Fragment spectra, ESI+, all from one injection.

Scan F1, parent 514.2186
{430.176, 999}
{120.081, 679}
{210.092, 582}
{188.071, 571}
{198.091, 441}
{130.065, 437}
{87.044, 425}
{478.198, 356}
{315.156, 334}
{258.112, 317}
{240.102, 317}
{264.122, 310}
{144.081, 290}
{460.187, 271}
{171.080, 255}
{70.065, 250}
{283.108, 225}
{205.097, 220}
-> C26H32N3O8+; most likely C26H31N3O8 as [M+H]+. No structure assigned. Class: Carboxylic acids and derivatives. (p = 0.95). Observed at 3.0 min.
Candidates for C26H31N3O8 [M+H]+, with the chance of each: O=C(O)C(Cc1c[nH]c2ccccc12)NC(=O)C(Cc1ccccc1)NCC(=O)C(O)C(O)C(O)CO (in silico): 15%; other: 85%
Peak formulas, by exact mass: 70.065: C4H8N+; 87.044: C4H7O2+; 120.081: C8H10N+; 130.065: C9H8N+; 144.081: C10H10N+; 171.080: C12H11O+; 188.071: C11H10NO2+; 198.091: C13H12NO+; 205.097: C11H13N2O2+; 210.092: C14H12NO+; 240.102: C15H14NO2+; 258.112: C15H16NO3+; 264.122: C14H18NO4+; 283.108: C16H15N2O3+; 315.156: C14H23N2O6+; 430.176: C25H24N3O4+ loss of CH8O4; 460.187: C26H26N3O5+ loss of 3 H2O; 478.198: C26H28N3O6+ loss of 2 H2O

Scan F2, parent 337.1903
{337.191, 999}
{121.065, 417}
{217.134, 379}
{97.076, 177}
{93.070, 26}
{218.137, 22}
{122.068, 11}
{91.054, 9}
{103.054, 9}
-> Ion formula C21H25N2O2+; adduct and structure open. (p = 0.99). Observed at 3.2 min.
Peak formulas, by exact mass: 93.070: C7H9+; 97.076: C5H9N2+; 121.065: C8H9O+; 217.134: C13H17N2O+; 337.191: C21H25N2O2+ (precursor)

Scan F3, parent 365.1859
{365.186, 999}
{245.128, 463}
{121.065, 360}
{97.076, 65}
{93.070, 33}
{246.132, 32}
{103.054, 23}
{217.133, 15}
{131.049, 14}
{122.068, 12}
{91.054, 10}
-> Tentative composition C22H25N2O3+. This ion alone may not settle the call. (p = 0.54). Observed at 3.5 min.
Peak formulas, by exact mass: 93.070: C7H9+; 97.076: C5H9N2+; 103.054: C8H7+; 121.065: C8H9O+; 245.128: C14H17N2O2+; 365.186: C22H25N2O3+ (precursor)

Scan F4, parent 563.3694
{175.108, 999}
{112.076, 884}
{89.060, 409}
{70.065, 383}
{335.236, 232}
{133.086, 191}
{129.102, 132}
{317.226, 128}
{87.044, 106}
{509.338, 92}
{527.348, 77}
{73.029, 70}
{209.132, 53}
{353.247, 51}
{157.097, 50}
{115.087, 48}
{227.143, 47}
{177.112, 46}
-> C31H51N2O7+; most likely C31H50N2O7 as [M+H]+. No structure assigned. Class: Steroids and steroid derivatives. (p = 0.92). Observed at 4.3 min.
Candidates for C31H50N2O7 [M+H]+, with the chance of each: CC(=O)NCCCC(NC(=O)CCC(C)C1CCC2C3C(=O)CC4CC(O)CCC4(C)C3CC(O)C12C)C(=O)O (in silico): 10%; other: 90%
Peak formulas, by exact mass: 70.065: C4H8N+; 73.029: C3H5O2+; 87.044: C4H7O2+; 112.076: C6H10NO+; 115.087: C5H11N2O+; 129.102: C6H13N2O+; 157.097: C7H13N2O2+; 175.108: C7H15N2O3+; 209.132: C16H17+; 227.143: C16H19O+; 353.247: C24H33O2+; 509.338: C31H45N2O4+ loss of 3 H2O; 527.348: C31H47N2O5+ loss of 2 H2O

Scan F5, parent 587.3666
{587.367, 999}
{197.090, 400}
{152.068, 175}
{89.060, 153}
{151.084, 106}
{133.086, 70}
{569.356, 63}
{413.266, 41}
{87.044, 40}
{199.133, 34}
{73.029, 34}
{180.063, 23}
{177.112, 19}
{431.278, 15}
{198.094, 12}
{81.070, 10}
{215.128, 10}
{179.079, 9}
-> C31H52N2O7, [M+Na]+: N-acetyl-ornithine-CA or an isomer (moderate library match). CC(=O)NCCCC(NC(=O)CCC(C)C1CCC2C3C(O)CC4CC(O)CCC4(C)C3CC(O)C12C)C(=O)O. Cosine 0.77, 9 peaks. Observed at 4.4 min.
Peak formulas, by exact mass: 151.084: C6H12N2NaO+; 152.068: C6H11NNaO2+; 179.079: C7H12N2NaO2+; 180.063: C7H11NNaO3+; 197.090: C7H14N2NaO3+; 569.356: C31H50N2NaO6+ loss of H2O; 587.367: C31H52N2NaO7+ (precursor)

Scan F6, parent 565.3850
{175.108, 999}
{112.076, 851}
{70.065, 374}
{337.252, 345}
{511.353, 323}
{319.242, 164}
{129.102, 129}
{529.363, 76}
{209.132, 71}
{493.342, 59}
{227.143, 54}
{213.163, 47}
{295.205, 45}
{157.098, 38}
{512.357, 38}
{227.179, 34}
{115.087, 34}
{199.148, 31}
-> Formula C31H52N2O7, ion [M+H]+. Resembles N-acetyl-ornithine-CA (CC(=O)NCCCC(NC(=O)CCC(C)C1CCC2C3C(O)CC4CC(O)CCC4(C)C3CC(O)C12C)C(=O)O) but not peak for peak; possibly an isomer. Observed at 4.4 min.
Peak formulas, by exact mass: 70.065: C4H8N+; 112.076: C6H10NO+; 115.087: C5H11N2O+; 129.102: C6H13N2O+; 157.098: C7H13N2O2+; 175.108: C7H15N2O3+; 199.148: C15H19+; 209.132: C16H17+; 213.163: C16H21+; 227.143: C16H19O+; 227.179: C17H23+; 295.205: C21H27O+

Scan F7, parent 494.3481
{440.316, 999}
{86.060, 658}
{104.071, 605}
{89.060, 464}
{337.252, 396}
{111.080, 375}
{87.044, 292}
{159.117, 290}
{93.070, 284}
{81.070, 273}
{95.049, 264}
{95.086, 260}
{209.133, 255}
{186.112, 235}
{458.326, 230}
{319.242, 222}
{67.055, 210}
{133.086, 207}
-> C28H48NO6+; most likely C28H47NO6 as [M+H]+. No structure assigned. Class: Steroids and steroid derivatives. (p = 0.95). Observed at 4.6 min.
Peak formulas, by exact mass: 67.055: C5H7+; 81.070: C6H9+; 86.060: C4H8NO+; 87.044: C4H7O2+; 93.070: C7H9+; 95.049: C6H7O+; 95.086: C7H11+; 104.071: C4H10NO2+; 111.080: C7H11O+; 159.117: C12H15+; 186.112: C9H16NO3+; 209.133: C16H17+; 440.316: C28H42NO3+ loss of 3 H2O; 458.326: C28H44NO4+ loss of 2 H2O

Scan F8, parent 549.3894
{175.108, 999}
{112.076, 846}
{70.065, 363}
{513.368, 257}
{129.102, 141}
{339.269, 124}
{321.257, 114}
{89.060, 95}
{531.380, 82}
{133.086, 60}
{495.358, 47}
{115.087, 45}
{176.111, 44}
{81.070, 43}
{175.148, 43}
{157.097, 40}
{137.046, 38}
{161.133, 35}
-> C31H53N2O6+; most likely C31H52N2O6 as [M+H]+. No structure assigned. Class: Steroids and steroid derivatives. (p = 0.96). Observed at 4.9 min.
Candidates for C31H52N2O6 [M+H]+, with the chance of each: CC(=O)NC(CCCNC(=O)CCC(C)C1CCC2C3CCC4CC(O)CCC4(C)C3CC(O)C12C)C(=O)O: 17%; CC(=O)NC(CCCNC(=O)CCC(C)C1CCC2C3C(O)CC4CC(O)CCC4(C)C3CCC12C)C(=O)O: 14%; CC(=O)NCCCC(NC(=O)CCC(C)C1CCC2C3CCC4CC(O)CCC4(C)C3CC(O)C12C)C(=O)O (in silico): 11%; CC(=O)NC(CCCNC(=O)CCC(C)C1CCC2C3CC(O)C4CC(O)CCC4(C)C3CCC12C)C(=O)O: 9%; other: 49%
Peak formulas, by exact mass: 70.065: C4H8N+; 81.070: C6H9+; 112.076: C6H10NO+; 115.087: C5H11N2O+; 129.102: C6H13N2O+; 157.097: C7H13N2O2+; 175.108: C7H15N2O3+; 175.148: C13H19+; 339.269: C24H35O+; 495.358: C31H47N2O3+ loss of 3 H2O; 513.368: C31H49N2O4+ loss of 2 H2O; 531.380: C31H51N2O5+ loss of H2O

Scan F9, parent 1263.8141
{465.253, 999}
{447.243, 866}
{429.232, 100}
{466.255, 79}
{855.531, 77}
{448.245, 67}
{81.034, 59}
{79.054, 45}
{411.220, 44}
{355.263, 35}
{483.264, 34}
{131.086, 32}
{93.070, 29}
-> Unassigned. Observed at 4.9 min.

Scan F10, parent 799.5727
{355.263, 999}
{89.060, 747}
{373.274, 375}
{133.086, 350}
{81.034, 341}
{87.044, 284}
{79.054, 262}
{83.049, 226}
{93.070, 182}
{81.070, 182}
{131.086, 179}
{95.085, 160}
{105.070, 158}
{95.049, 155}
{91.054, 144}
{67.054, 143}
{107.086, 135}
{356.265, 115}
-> Ion formula C48H79O9+; adduct and structure open. This ion alone may not settle the call. (p = 0.95). Observed at 5.0 min.
Peak formulas, by exact mass: 67.054: C5H7+; 79.054: C6H7+; 81.034: C5H5O+; 81.070: C6H9+; 83.049: C5H7O+; 87.044: C4H7O2+; 91.054: C7H7+; 93.070: C7H9+; 95.049: C6H7O+; 95.085: C7H11+; 105.070: C8H9+; 107.086: C8H11+; 131.086: C10H11+; 355.263: C24H35O2+; 373.274: C24H37O3+

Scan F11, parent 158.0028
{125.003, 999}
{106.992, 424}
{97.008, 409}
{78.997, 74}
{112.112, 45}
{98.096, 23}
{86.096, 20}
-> Not annotated. Observed at 5.1 min.

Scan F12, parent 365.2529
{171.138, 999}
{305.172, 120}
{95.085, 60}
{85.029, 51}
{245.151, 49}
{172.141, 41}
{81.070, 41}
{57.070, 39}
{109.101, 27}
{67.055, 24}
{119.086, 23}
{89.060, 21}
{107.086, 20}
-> C18H37O7+; most likely C18H36O7 as [M+H]+. No structure assigned. (p = 0.98). Observed at 5.2 min.
Candidates for C18H36O7 [M+H]+, with the chance of each: CCCCCCCC(=O)OCCOCCOCCOCCOCCO: 18%; CCCCC(CC)C(=O)OCCOCCOCCOCCOCCO: 16%; other: 66%
Peak formulas, by exact mass: 81.070: C6H9+; 85.029: C4H5O2+; 95.085: C7H11+; 171.138: C10H19O2+

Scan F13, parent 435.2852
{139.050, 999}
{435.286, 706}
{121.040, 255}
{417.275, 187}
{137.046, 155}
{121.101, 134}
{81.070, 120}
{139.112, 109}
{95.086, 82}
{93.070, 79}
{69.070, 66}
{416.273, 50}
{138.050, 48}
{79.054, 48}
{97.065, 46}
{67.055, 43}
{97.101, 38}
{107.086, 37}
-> Ion formula C24H39N2O5+; adduct and structure open. (p = 0.97). Observed at 5.2 min.
Peak formulas, by exact mass: 67.055: C5H7+; 69.070: C5H9+; 79.054: C6H7+; 81.070: C6H9+; 93.070: C7H9+; 95.086: C7H11+; 97.065: C6H9O+; 121.040: C6H5N2O+; 121.101: C9H13+; 139.050: C6H7N2O2+; 139.112: C9H15O+; 417.275: C24H37N2O4+ loss of H2O; 435.286: C24H39N2O5+ (precursor)

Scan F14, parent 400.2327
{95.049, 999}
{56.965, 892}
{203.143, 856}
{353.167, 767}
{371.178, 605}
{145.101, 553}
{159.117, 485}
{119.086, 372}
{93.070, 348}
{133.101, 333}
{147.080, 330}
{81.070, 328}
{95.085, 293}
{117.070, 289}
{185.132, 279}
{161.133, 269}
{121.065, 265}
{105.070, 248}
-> C20H34NO7+; most likely C20H30O7 as [M+NH4]+. No structure assigned. (p = 0.97). Observed at 5.2 min.
Peak formulas, by exact mass: 81.070: C6H9+; 93.070: C7H9+; 95.049: C6H7O+; 95.085: C7H11+; 105.070: C8H9+; 117.070: C9H9+; 119.086: C9H11+; 121.065: C8H9O+; 145.101: C11H13+; 147.080: C10H11O+; 159.117: C12H15+; 161.133: C12H17+; 185.132: C14H17+; 203.143: C14H19O+

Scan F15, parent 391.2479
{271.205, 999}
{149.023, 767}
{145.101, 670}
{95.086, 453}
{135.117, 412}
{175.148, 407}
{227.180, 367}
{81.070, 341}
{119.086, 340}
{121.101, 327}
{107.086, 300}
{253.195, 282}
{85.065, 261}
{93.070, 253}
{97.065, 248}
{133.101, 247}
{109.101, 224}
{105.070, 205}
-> C23H35O5+; most likely C23H34O5 as [M+H]+. No structure assigned. Class: Steroids and steroid derivatives. (p = 0.93). Observed at 5.2 min.
Peak formulas, by exact mass: 81.070: C6H9+; 85.065: C5H9O+; 93.070: C7H9+; 95.086: C7H11+; 97.065: C6H9O+; 105.070: C8H9+; 107.086: C8H11+; 109.101: C8H13+; 119.086: C9H11+; 121.101: C9H13+; 135.117: C10H15+; 145.101: C11H13+; 149.023: C8H5O3+; 175.148: C13H19+; 227.180: C17H23+; 253.195: C19H25+; 271.205: C19H27O+

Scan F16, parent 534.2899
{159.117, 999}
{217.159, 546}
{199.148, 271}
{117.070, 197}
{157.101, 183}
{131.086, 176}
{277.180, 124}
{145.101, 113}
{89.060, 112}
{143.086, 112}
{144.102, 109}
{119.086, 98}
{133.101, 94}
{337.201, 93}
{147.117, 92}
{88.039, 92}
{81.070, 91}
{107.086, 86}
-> C25H44NO11+; most likely C25H40O11 as [M+NH4]+. No structure assigned. (p = 0.99). Observed at 5.2 min.
Peak formulas, by exact mass: 81.070: C6H9+; 89.060: C4H9O2+; 107.086: C8H11+; 117.070: C9H9+; 119.086: C9H11+; 131.086: C10H11+; 143.086: C11H11+; 145.101: C11H13+; 147.117: C11H15+; 157.101: C12H13+; 159.117: C12H15+; 199.148: C15H19+; 217.159: C15H21O+; 277.180: C17H25O3+; 337.201: C19H29O5+

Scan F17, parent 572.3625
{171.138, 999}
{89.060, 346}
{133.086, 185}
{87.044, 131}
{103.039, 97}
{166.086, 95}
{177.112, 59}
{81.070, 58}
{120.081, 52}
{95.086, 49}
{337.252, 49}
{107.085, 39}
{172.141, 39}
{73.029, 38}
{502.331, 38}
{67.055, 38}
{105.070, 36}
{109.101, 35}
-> C26H54NO12+; most likely C26H50O12 as [M+NH4]+. No structure assigned. (p = 0.97). Observed at 5.3 min.
Candidates for C26H50O12 [M+NH4]+, with the chance of each: CCCCCCCC(=O)OCCOCCOCCOCCOCCOCCOCCOCCOCC(=O)O: 46%; CCCCC(CC)C(=O)OCCOCCOCCOCCOCCOCCOCCOCCOCC(=O)O: 10%; other: 44%
Peak formulas, by exact mass: 81.070: C6H9+; 87.044: C4H7O2+; 89.060: C4H9O2+; 95.086: C7H11+; 103.039: C4H7O3+; 166.086: C9H12NO2+; 171.138: C10H19O2+; 177.112: C8H17O4+

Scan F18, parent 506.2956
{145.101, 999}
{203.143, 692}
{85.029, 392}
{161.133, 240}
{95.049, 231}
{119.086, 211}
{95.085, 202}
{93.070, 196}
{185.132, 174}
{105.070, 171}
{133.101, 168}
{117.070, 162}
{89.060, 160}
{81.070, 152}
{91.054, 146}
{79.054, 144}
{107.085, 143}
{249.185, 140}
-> C24H44NO10+; most likely C24H40O10 as [M+NH4]+. No structure assigned. (p = 0.92). Observed at 5.3 min.
Peak formulas, by exact mass: 79.054: C6H7+; 81.070: C6H9+; 85.029: C4H5O2+; 89.060: C4H9O2+; 91.054: C7H7+; 93.070: C7H9+; 95.049: C6H7O+; 95.085: C7H11+; 105.070: C8H9+; 107.085: C8H11+; 117.070: C9H9+; 119.086: C9H11+; 145.101: C11H13+; 161.133: C12H17+; 185.132: C14H17+; 203.143: C14H19O+; 249.185: C16H25O2+

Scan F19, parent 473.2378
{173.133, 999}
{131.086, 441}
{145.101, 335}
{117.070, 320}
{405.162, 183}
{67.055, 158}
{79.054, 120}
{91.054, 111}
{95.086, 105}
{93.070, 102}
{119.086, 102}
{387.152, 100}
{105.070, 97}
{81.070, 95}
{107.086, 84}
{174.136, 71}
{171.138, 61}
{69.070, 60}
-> Ion formula C23H37O10+; adduct and structure open. (p = 0.99). Observed at 5.4 min.
Peak formulas, by exact mass: 67.055: C5H7+; 69.070: C5H9+; 79.054: C6H7+; 81.070: C6H9+; 91.054: C7H7+; 93.070: C7H9+; 95.086: C7H11+; 105.070: C8H9+; 107.086: C8H11+; 117.070: C9H9+; 119.086: C9H11+; 131.086: C10H11+; 145.101: C11H13+; 171.138: C10H19O2+; 173.133: C13H17+

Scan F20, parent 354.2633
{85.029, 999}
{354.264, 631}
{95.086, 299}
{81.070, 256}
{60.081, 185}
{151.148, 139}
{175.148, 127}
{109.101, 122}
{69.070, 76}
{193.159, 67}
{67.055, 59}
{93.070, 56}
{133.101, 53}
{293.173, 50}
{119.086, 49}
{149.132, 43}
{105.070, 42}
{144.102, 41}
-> Level 3: CAR 13:2 | C20H35NO4 | [M+H]+. Observed at 5.4 min.
Peak formulas, by exact mass: 60.081: C3H10N+; 67.055: C5H7+; 69.070: C5H9+; 81.070: C6H9+; 85.029: C4H5O2+; 93.070: C7H9+; 95.086: C7H11+; 105.070: C8H9+; 109.101: C8H13+; 119.086: C9H11+; 144.102: C7H14NO2+; 149.132: C11H17+; 151.148: C11H19+; 175.148: C13H19+; 193.159: C13H21O+; 354.264: C20H36NO4+ (precursor)

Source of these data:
Organism: Homo sapiens
Acquired on: Q Exactive
Study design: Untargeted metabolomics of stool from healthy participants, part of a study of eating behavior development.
Method: C18 RP-UHPLC, Q Exactive, positive mode
Material: stool
Clinical group: healthy
Extract: ethanol-water (9:1)
Data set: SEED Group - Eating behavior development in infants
Tags: Metabolomics
